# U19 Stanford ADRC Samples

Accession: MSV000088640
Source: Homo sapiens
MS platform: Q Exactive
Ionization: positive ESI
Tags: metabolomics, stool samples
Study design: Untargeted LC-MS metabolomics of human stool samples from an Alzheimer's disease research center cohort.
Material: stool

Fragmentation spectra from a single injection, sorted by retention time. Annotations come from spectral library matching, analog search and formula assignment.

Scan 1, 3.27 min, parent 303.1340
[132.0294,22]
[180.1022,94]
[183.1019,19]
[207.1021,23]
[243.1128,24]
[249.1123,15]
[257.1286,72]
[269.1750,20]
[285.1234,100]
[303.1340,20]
Composition C16H19N2O4+; not identified further. Confidence 1.00.

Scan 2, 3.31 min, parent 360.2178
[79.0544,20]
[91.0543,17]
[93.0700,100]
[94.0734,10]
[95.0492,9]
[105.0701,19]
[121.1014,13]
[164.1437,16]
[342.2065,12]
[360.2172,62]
Best ion formula, uncertain: C21H30NO4+. Confidence 0.59.

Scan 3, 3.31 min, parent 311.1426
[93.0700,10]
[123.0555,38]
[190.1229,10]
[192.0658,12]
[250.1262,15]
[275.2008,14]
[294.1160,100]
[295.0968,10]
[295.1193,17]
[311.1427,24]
C15H23N2O3S+; most likely C15H22N2O3S as [M+H]+. No structure assigned. Confidence 0.72.

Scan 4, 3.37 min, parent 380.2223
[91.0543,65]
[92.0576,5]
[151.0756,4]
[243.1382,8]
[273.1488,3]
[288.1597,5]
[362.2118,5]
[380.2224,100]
C24H29NO3, seen as [M+H]+. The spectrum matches donepezil, C1(CC2CCN(Cc3ccccc3)CC2)Cc2cc(OC)c(OC)cc2C1=O (MSI level 2).

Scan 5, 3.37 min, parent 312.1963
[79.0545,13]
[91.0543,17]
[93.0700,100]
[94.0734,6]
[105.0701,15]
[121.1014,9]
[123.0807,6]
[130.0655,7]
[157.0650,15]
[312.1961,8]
Composition C20H26NO2+; not identified further. Confidence 0.99.

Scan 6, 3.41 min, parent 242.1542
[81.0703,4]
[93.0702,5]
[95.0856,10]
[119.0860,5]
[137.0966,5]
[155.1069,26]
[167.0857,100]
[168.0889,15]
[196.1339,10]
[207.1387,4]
Composition C16H20NO+; not identified further. Class: Benzene and substituted derivatives. Confidence 0.97.

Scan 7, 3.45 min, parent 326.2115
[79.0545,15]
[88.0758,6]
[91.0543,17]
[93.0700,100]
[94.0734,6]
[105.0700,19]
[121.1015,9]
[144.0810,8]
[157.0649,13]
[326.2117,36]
Composition C21H28NO2+; not identified further. Confidence 1.00.

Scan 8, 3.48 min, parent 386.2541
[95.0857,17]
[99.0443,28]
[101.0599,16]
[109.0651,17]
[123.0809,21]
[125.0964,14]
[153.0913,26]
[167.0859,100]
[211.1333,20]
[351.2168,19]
Best ion formula, uncertain: C20H36NO6+. Confidence 0.83.
